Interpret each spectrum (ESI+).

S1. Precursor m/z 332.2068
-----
pic 223.1330 intensité 10000 C13H19O3+
pic 191.1067 intensité 9229
pic 255.1592 intensité 7158 C14H23O4+ (C2H7NO2 lost)
pic 251.1280 intensité 6504 C14H19O4+ (C2H11NO2 lost)
pic 163.1118 intensité 5928 C11H15O+
pic 177.0912 intensité 5024 C11H13O2+
pic 283.1544 intensité 4219 C15H23O5+ (CH7NO lost)
pic 205.1223 intensité 2849 C13H17O2+
pic 135.1169 intensité 2382 C10H15+
pic 219.1017 intensité 2354 C13H15O3+
pic 195.1381 intensité 2339 C12H19O2+
pic 149.0962 intensité 2296 C10H13O+
pic 209.1173 intensité 2122
pic 237.1123 intensité 1921 C13H17O4+ (C3H13NO2 lost)
pic 123.0805 intensité 1779 C8H11O+
pic 121.1012 intensité 1365 C9H13+
pic 173.0962 intensité 1125 C12H13O+
pic 115.0755 intensité 1013 C6H11O2+
pic 121.0649 intensité 899 C8H9O+
pic 135.0441 intensité 737 C8H7O2+
pic 233.1175 intensité 733 C14H17O3+ (C2H13NO3 lost)
pic 105.0335 intensité 674 C7H5O+
pic 145.1013 intensité 633 C11H13+
pic 313.9897 intensité 580
pic 241.1438 intensité 452 C13H21O4+ (C3H9NO2 lost)
pic 205.0871 intensité 442
pic 107.0855 intensité 435 C8H11+
pic 181.1227 intensité 401 C11H17O2+
-----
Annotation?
Likely formula C16H26O6 ([M+NH4]+, ion C16H30NO6+). (p = 1.00). RT 9.9 min.

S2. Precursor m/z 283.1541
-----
pic 163.1119 intensité 10000 C11H15O+
pic 191.1067 intensité 7617 C12H15O2+ (C3H8O3 lost)
pic 121.1013 intensité 6997 C9H13+
pic 177.0911 intensité 5073 C11H13O2+
pic 223.1330 intensité 4822 C13H19O3+ (C2H4O2 lost)
pic 135.1170 intensité 4243 C10H15+
pic 123.0806 intensité 3787 C8H11O+
pic 205.1224 intensité 3352 C13H17O2+ (C2H6O3 lost)
pic 149.0963 intensité 3088 C10H13O+
pic 265.1228 intensité 2644
pic 121.0649 intensité 2507 C8H9O+
pic 195.1382 intensité 2440 C12H19O2+ (C3H4O3 lost)
pic 135.0441 intensité 2281 C8H7O2+
pic 255.1015 intensité 1746
pic 173.0964 intensité 1295 C12H13O+
pic 145.1012 intensité 1263 C11H13+
pic 131.0855 intensité 1252 C10H11+
pic 219.1014 intensité 1249 C13H15O3+ (C2H8O2 lost)
pic 209.1173 intensité 1201 C12H17O3+ (C3H6O2 lost)
pic 251.1286 intensité 1188 C14H19O4+ (CH4O lost)
pic 135.0805 intensité 1078 C9H11O+
pic 95.0857 intensité 877 C7H11+
pic 237.1313 intensité 856
pic 223.0764 intensité 782
pic 93.0700 intensité 757 C7H9+
pic 209.0599 intensité 757
pic 255.1592 intensité 752 C14H23O4+ (CO lost)
pic 107.0858 intensité 723 C8H11+
-----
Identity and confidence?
The ion is C15H23O5+. (p = 1.00). RT 10.0 min.

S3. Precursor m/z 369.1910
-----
pic 217.1226 intensité 10000 C14H17O2+
pic 277.1438 intensité 9199 C16H21O4+ (C3H8O3 lost)
pic 249.1488 intensité 8501 C15H21O3+
pic 189.1275 intensité 5127 C13H17O+
pic 199.1119 intensité 1315 C14H15O+
pic 231.1382 intensité 1238 C15H19O2+
pic 171.1169 intensité 1119 C13H15+
pic 161.1327 intensité 1065 C12H17+
pic 245.1176 intensité 1062
pic 309.1700 intensité 912 C17H25O5+ (C2H4O2 lost)
pic 175.0756 intensité 752 C11H11O2+
pic 221.1539 intensité 683 C14H21O2+
pic 175.1118 intensité 578 C12H15O+
pic 259.1332 intensité 420 C16H19O3+
pic 119.0857 intensité 401 C9H11+
-----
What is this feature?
Likely formula C19H28O7 ([M+H]+, ion C19H29O7+). (p = 0.98). RT 10.0 min.

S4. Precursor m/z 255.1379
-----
pic 105.0336 intensité 10000 C7H5O+
pic 255.1383 intensité 6401 C17H19O2+ precursor
pic 209.1327 intensité 3728 C16H17+ (CH2O2 lost)
pic 222.1042 intensité 3147 C16H14O+•
pic 237.1279 intensité 3079 C17H17O+ (H2O lost)
pic 227.1434 intensité 2512 C16H19O+ (CO lost)
pic 91.0543 intensité 2146 C7H7+
pic 159.0807 intensité 2095 C11H11O+ (C6H8O lost)
pic 115.0543 intensité 1836 C9H7+
pic 95.0493 intensité 1614 C6H7O+
pic 194.1092 intensité 1565 C15H14+•
pic 131.0857 intensité 1064 C10H11+
pic 199.0755 intensité 1055 C13H11O2+ (C4H8 lost)
pic 163.0757 intensité 970 C10H11O2+ (C7H8 lost)
pic 149.0964 intensité 931 C10H13O+
pic 135.0807 intensité 879 C9H11O+
pic 179.1429 intensité 786
pic 179.0856 intensité 635 C14H11+ (C3H8O2 lost)
pic 121.1010 intensité 627 C9H13+
pic 121.0649 intensité 562 C8H9O+
pic 167.0851 intensité 559 C13H11+ (C4H8O2 lost)
pic 93.0701 intensité 482 C7H9+
pic 181.1006 intensité 440 C14H13+ (C3H6O2 lost)
pic 107.0855 intensité 427 C8H11+
-----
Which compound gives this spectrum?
The ion is C17H19O2+. (p = 1.00). RT 10.0 min.

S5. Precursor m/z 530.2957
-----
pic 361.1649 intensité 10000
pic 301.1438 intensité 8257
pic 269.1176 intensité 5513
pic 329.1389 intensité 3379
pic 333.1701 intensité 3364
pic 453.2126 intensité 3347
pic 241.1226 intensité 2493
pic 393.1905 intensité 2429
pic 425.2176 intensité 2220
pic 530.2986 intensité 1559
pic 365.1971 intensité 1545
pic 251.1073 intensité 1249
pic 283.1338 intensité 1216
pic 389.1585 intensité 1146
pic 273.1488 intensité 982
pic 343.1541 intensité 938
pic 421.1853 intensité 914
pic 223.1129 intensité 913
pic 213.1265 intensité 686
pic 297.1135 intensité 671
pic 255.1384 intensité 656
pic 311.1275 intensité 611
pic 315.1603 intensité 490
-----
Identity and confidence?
No confident match or formula. RT 10.0 min.

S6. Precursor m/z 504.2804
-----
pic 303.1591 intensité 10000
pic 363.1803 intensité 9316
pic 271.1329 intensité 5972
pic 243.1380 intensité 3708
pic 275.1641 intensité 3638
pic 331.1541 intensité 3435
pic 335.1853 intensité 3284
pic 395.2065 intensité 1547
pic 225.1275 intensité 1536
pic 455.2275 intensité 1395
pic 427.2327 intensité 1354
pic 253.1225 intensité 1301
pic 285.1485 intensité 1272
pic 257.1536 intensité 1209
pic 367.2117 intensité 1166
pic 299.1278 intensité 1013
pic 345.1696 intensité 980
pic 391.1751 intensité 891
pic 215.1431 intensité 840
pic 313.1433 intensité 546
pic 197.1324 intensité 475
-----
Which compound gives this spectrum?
Unknown. RT 10.0 min.

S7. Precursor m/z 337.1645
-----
pic 277.1437 intensité 10000 C16H21O4+ (C2H4O2 lost)
pic 217.1226 intensité 9712 C14H17O2+
pic 249.1487 intensité 4119 C15H21O3+ (C3H4O3 lost)
pic 245.1175 intensité 3633 C15H17O3+ (C3H8O3 lost)
pic 231.1381 intensité 3281 C15H19O2+
pic 199.1118 intensité 2703 C14H15O+
pic 189.1275 intensité 1875 C13H17O+
pic 171.1169 intensité 1849 C13H15+
pic 175.0755 intensité 1581 C11H11O2+
pic 259.1333 intensité 1520 C16H19O3+ (C2H6O3 lost)
pic 227.1069 intensité 1497 C15H15O2+
pic 221.0810 intensité 1036 C12H13O4+
pic 131.0856 intensité 842 C10H11+
pic 305.1386 intensité 837 C17H21O5+ (CH4O lost)
pic 337.1668 intensité 836 C18H25O6+ precursor
pic 161.0598 intensité 555 C10H9O2+
pic 173.1325 intensité 515 C13H17+
-----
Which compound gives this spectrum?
The ion is C18H25O6+. Likely class: Prenol lipids. (p = 1.00). RT 10.1 min.

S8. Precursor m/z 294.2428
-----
pic 109.1013 intensité 10000 C8H13+
pic 277.2166 intensité 7524 C18H29O2+ (NH3 lost)
pic 107.0856 intensité 6191 C8H11+
pic 81.0702 intensité 5781 C6H9+
pic 170.1178 intensité 5244 C9H16NO2+
pic 135.1169 intensité 5000 C10H15+
pic 93.0700 intensité 4568 C7H9+
pic 95.0856 intensité 3948 C7H11+
pic 121.1013 intensité 3860 C9H13+
pic 151.1118 intensité 3413 C10H15O+
pic 79.0545 intensité 3225 C6H7+
pic 125.0962 intensité 2703 C8H13O+
pic 133.1014 intensité 2671 C10H13+
pic 259.2062 intensité 2634 C18H27O+ (H2O + NH3 lost)
pic 294.2433 intensité 2021 C18H32NO2+ precursor
pic 119.0856 intensité 1979 C9H11+
pic 147.1170 intensité 1865 C11H15+
pic 149.1327 intensité 1855 C11H17+
pic 135.0807 intensité 1825 C9H11O+
pic 123.1169 intensité 1724 C9H15+
pic 161.1326 intensité 1703 C12H17+
pic 97.1013 intensité 1681 C7H13+
pic 169.1225 intensité 1572 C10H17O2+
pic 83.0857 intensité 1517 C6H11+
pic 91.0542 intensité 1471 C7H7+
pic 105.0700 intensité 1317 C8H9+
pic 153.0914 intensité 1271 C9H13O2+
pic 241.1951 intensité 1224 C18H25+ (2 H2O + NH3 lost)
-----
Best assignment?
The ion is C18H32NO2+. (p = 0.99). RT 10.1 min.

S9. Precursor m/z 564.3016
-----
pic 101.0598 intensité 10000 C5H9O2+
pic 301.1647 intensité 3975 C15H25O6+
pic 115.0755 intensité 2086 C6H11O2+
pic 287.1507 intensité 973
pic 111.0446 intensité 914 C6H7O2+
pic 297.2800 intensité 903 C19H37O2+
pic 129.0552 intensité 859 C6H9O3+
pic 486.9940 intensité 578
pic 183.1020 intensité 551 C10H15O3+
pic 487.2532 intensité 432 C24H39O10+ (C2H7NO2 lost)
pic 187.0966 intensité 423 C9H15O4+
-----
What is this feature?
Likely formula C26H42O12 ([M+NH4]+, ion C26H46NO12+). Likely class: Carboxylic acids and derivatives. (p = 0.93). RT 10.1 min.

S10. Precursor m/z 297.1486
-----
pic 251.1433 intensité 10000 C18H19O+ (CH2O2 lost)
pic 279.1382 intensité 6343 C19H19O2+ (H2O lost)
pic 222.1042 intensité 5410 C16H14O+•
pic 265.1224 intensité 3267 C18H17O2+ (CH4O lost)
pic 297.1487 intensité 2705 C19H21O3+ precursor
pic 237.1277 intensité 1091 C17H17O+ (C2H4O2 lost)
pic 237.0919 intensité 573 C16H13O2+ (C3H8O lost)
pic 280.2354 intensité 550
pic 95.0857 intensité 469 C7H11+
pic 209.0599 intensité 414 C14H9O2+ (C5H12O lost)
pic 223.1118 intensité 400 C16H15O+ (C3H6O2 lost)
-----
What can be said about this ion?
The ion is C19H21O3+. (p = 1.00). RT 10.1 min.

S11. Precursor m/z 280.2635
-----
pic 95.0856 intensité 10000 C7H11+
pic 81.0701 intensité 8994 C6H9+
pic 245.2266 intensité 8013 C18H29+ (H2O + NH3 lost)
pic 263.2372 intensité 7104 C18H31O+ (NH3 lost)
pic 109.1013 intensité 6904 C8H13+
pic 280.2637 intensité 5283 C18H34NO+ precursor
pic 83.0857 intensité 4939 C6H11+
pic 97.1013 intensité 4048 C7H13+
pic 133.1013 intensité 3723 C10H13+
pic 123.1169 intensité 3557 C9H15+
pic 121.1013 intensité 3118 C9H13+
pic 147.1169 intensité 2915 C11H15+
pic 119.0857 intensité 2688 C9H11+
pic 161.1327 intensité 2686
pic 149.1327 intensité 2319 C11H17+
pic 135.1169 intensité 2310 C10H15+
pic 93.0700 intensité 2301 C7H9+
pic 107.0856 intensité 2040 C8H11+
pic 163.1482 intensité 1812 C12H19+
pic 100.0758 intensité 1743 C5H10NO+
pic 114.0915 intensité 1713 C6H12NO+
pic 105.0700 intensité 1636 C8H9+
pic 175.1485 intensité 1564
pic 91.0543 intensité 1504 C7H7+
pic 179.1796 intensité 1438 C13H23+
pic 137.1326 intensité 1411 C10H17+
pic 165.1639 intensité 1355 C12H21+
pic 128.1071 intensité 1335 C7H14NO+
-----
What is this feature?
The ion is C18H34NO+. Likely class: Fatty Acyls. (p = 0.99). RT 10.1 min.

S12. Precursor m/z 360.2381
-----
pic 279.1592 intensité 10000 C16H23O4+ (C2H11NO2 lost)
pic 219.1381 intensité 8833
pic 191.1431 intensité 7681 C13H19O+
pic 251.1643 intensité 5337 C15H23O3+
pic 135.0804 intensité 1192 C9H11O+
pic 173.1326 intensité 1146 C13H17+
pic 201.1275 intensité 1027
pic 311.1854 intensité 881 C17H27O5+ (CH7NO lost)
pic 233.1538 intensité 827 C15H21O2+
pic 247.1332 intensité 728 C15H19O3+
pic 205.1225 intensité 609
pic 343.2119 intensité 551 C18H31O6+ (NH3 lost)
pic 177.1275 intensité 527 C12H17O+
pic 133.1012 intensité 450 C10H13+
pic 163.1482 intensité 439 C12H19+
pic 283.1904 intensité 411 C16H27O4+ (C2H7NO2 lost)
pic 135.1167 intensité 406 C10H15+
-----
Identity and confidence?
Likely formula C18H30O6 ([M+NH4]+, ion C18H34NO6+). (p = 1.00). RT 10.2 min.

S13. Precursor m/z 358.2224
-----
pic 277.1436 intensité 10000 C16H21O4+ (C2H11NO2 lost)
pic 217.1225 intensité 9551
pic 189.1275 intensité 7065 C13H17O+
pic 249.1487 intensité 7056 C15H21O3+
pic 309.1699 intensité 1846 C17H25O5+ (CH7NO lost)
pic 231.1382 intensité 1771 C15H19O2+
pic 199.1118 intensité 1532
pic 245.1174 intensité 1184 C15H17O3+
pic 171.1169 intensité 1071 C13H15+
pic 161.1326 intensité 1013 C12H17+
pic 341.1961 intensité 803 C18H29O6+ (NH3 lost)
pic 175.0754 intensité 793 C11H11O2+
pic 281.1750 intensité 606 C16H25O4+ (C2H7NO2 lost)
pic 221.1538 intensité 533 C14H21O2+
pic 235.1330 intensité 428
pic 131.0857 intensité 426 C10H11+
pic 259.1330 intensité 423 C16H19O3+ (C2H13NO3 lost)
-----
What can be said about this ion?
Likely formula C18H28O6 ([M+NH4]+, ion C18H32NO6+). (p = 0.99). RT 10.2 min.

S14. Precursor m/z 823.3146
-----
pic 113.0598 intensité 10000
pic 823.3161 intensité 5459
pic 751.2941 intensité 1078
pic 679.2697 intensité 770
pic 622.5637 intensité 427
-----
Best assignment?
No confident match or formula. RT 10.2 min.

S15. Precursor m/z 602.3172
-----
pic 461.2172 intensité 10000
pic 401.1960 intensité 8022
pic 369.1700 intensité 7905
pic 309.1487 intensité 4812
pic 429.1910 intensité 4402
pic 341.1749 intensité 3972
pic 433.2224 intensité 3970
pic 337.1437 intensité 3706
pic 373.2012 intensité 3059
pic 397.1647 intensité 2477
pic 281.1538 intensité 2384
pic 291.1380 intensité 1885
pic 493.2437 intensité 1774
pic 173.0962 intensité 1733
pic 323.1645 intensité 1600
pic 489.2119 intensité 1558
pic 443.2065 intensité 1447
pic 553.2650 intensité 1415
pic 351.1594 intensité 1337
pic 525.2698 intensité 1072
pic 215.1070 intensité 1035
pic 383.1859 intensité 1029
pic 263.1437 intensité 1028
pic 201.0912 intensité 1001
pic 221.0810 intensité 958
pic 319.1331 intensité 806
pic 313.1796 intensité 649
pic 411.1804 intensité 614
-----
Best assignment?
Unknown. RT 10.3 min.

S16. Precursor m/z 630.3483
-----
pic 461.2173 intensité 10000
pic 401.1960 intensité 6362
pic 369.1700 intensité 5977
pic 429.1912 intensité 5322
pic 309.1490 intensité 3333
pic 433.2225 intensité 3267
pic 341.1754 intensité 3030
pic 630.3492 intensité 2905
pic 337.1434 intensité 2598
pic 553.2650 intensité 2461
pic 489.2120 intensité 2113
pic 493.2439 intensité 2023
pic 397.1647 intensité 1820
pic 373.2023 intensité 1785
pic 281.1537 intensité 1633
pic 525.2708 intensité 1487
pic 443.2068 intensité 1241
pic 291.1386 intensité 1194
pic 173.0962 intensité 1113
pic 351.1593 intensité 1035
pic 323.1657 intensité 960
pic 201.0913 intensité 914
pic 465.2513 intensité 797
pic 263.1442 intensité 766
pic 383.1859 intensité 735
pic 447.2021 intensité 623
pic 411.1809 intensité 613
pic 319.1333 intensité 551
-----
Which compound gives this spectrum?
Unassigned. RT 10.3 min.

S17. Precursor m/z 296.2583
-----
pic 279.2321 intensité 10000 C18H31O2+ (NH3 lost)
pic 127.1118 intensité 6484 C8H15O+
pic 95.0856 intensité 5967 C7H11+
pic 109.1013 intensité 5645 C8H13+
pic 81.0701 intensité 5479 C6H9+
pic 135.1169 intensité 3726 C10H15+
pic 169.1224 intensité 3584 C10H17O2+
pic 261.2216 intensité 3206 C18H29O+ (H2O + NH3 lost)
pic 296.2589 intensité 2944 C18H34NO2+ precursor
pic 121.1013 intensité 2454 C9H13+
pic 123.1169 intensité 2218 C9H15+
pic 93.0699 intensité 1967 C7H9+
pic 107.0856 intensité 1841 C8H11+
pic 243.2110 intensité 1541 C18H27+ (2 H2O + NH3 lost)
pic 119.0856 intensité 1454 C9H11+
pic 153.1275 intensité 1420 C10H17O+
pic 139.1119 intensité 1301 C9H15O+
pic 149.1326 intensité 1210 C11H17+
pic 79.0544 intensité 1044 C6H7+
pic 133.1013 intensité 938 C10H13+
pic 83.0857 intensité 926 C6H11+
pic 163.1482 intensité 877 C12H19+
pic 147.1168 intensité 843 C11H15+
pic 137.0962 intensité 841 C9H13O+
pic 137.1326 intensité 834 C10H17+
pic 97.1013 intensité 833 C7H13+
pic 173.1326 intensité 831
pic 278.2481 intensité 713 C18H32NO+ (H2O lost)
-----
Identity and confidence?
The ion is C18H34NO2+. Likely class: Fatty Acyls. (p = 1.00). RT 10.3 min.

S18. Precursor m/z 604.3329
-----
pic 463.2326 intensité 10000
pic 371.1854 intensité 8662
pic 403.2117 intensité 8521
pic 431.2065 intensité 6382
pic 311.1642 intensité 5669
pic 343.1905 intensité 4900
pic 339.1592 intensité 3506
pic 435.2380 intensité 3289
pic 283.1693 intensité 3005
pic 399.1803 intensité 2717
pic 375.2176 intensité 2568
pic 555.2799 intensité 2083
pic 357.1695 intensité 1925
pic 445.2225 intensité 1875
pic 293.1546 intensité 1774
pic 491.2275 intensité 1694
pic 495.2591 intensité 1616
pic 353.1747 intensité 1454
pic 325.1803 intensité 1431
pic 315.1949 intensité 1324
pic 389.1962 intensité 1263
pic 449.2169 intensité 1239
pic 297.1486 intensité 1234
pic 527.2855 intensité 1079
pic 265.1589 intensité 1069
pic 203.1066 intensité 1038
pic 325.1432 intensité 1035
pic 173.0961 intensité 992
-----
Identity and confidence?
Unknown. RT 10.3 min.

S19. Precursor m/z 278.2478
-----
pic 95.0856 intensité 10000 C7H11+
pic 81.0701 intensité 9893 C6H9+
pic 261.2215 intensité 8867 C18H29O+ (NH3 lost)
pic 109.1013 intensité 6670 C8H13+
pic 243.2110 intensité 5396 C18H27+ (H2O + NH3 lost)
pic 278.2484 intensité 4941 C18H32NO+ precursor
pic 121.1013 intensité 3943 C9H13+
pic 123.1169 intensité 3848 C9H15+
pic 135.1170 intensité 3289 C10H15+
pic 107.0856 intensité 3228 C8H11+
pic 93.0700 intensité 3208 C7H9+
pic 149.1327 intensité 3049 C11H17+
pic 163.1483 intensité 2915 C12H19+
pic 173.1328 intensité 2184
pic 187.1485 intensité 1954
pic 177.1638 intensité 1847 C13H21+
pic 161.1326 intensité 1785 C12H17+
pic 145.1013 intensité 1769 C11H13+
pic 79.0545 intensité 1716 C6H7+
pic 131.0856 intensité 1534 C10H11+
pic 147.1170 intensité 1525 C11H15+
pic 159.1174 intensité 1508
pic 137.1327 intensité 1483 C10H17+
pic 119.0856 intensité 1399 C9H11+
pic 133.1012 intensité 1298 C10H13+
pic 83.0857 intensité 1240 C6H11+
pic 105.0701 intensité 1206 C8H9+
pic 91.0543 intensité 861 C7H7+
-----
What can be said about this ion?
The ion is C18H32NO+. (p = 0.96). RT 10.3 min.

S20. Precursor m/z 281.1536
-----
pic 175.0754 intensité 10000 C11H11O2+
pic 263.1432 intensité 8706 C19H19O+ (H2O lost)
pic 281.1537 intensité 4050 C19H21O2+ precursor
pic 235.1119 intensité 668 C17H15O+ (C2H6O lost)
pic 248.1198 intensité 440
-----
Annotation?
The ion is C19H21O2+. (p = 1.00). RT 10.4 min.

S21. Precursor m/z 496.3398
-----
pic 184.0735 intensité 10000 C5H15NO4P+
pic 104.1071 intensité 7935 C5H14NO+
pic 496.3402 intensité 2031 C24H51NO7P+ precursor
pic 86.0966 intensité 1759 C5H12N+
pic 478.3304 intensité 926 C24H49NO6P+ (H2O lost)
pic 124.9999 intensité 710 C2H6O4P+
-----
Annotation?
Fragments are those of a lysophosphatidylcholine. Mass fits LPC 16:0, C24H50NO7P, as [M+H]+. RT 10.4 min.

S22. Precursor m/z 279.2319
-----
pic 279.2308 intensité 10000 C18H31O2+ precursor
pic 95.0856 intensité 9912 C7H11+
pic 81.0701 intensité 9590 C6H9+
pic 153.1276 intensité 7705 C10H17O+
pic 109.1013 intensité 6450 C8H13+
pic 135.1169 intensité 6284 C10H15+
pic 93.0700 intensité 6123 C7H9+
pic 121.1013 intensité 5884 C9H13+
pic 107.0856 intensité 5249 C8H11+
pic 83.0858 intensité 4429 C6H11+
pic 261.2215 intensité 4312 C18H29O+ (H2O lost)
pic 123.1169 intensité 3289 C9H15+
pic 79.0545 intensité 2761 C6H7+
pic 243.2113 intensité 2566 C18H27+ (2 H2O lost)
pic 261.1281 intensité 2539
pic 262.2245 intensité 2539
pic 149.1328 intensité 2430 C11H17+
pic 233.2260 intensité 2061 C17H29+ (CH2O2 lost)
pic 97.0651 intensité 2036 C6H9O+
pic 244.2144 intensité 1943
pic 91.0543 intensité 1819 C7H7+
pic 133.1015 intensité 1764 C10H13+
pic 219.2108 intensité 1681 C16H27+ (C2H4O2 lost)
pic 145.1015 intensité 1658 C11H13+
pic 119.0857 intensité 1562 C9H11+
pic 147.1169 intensité 1527 C11H15+
pic 131.0861 intensité 1505 C10H11+
pic 161.1324 intensité 1455 C12H17+
-----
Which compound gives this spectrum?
The ion is C18H31O2+. (p = 1.00). RT 10.4 min.

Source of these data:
Source given for the study: environmental samples
Acquired on: Q Exactive
Study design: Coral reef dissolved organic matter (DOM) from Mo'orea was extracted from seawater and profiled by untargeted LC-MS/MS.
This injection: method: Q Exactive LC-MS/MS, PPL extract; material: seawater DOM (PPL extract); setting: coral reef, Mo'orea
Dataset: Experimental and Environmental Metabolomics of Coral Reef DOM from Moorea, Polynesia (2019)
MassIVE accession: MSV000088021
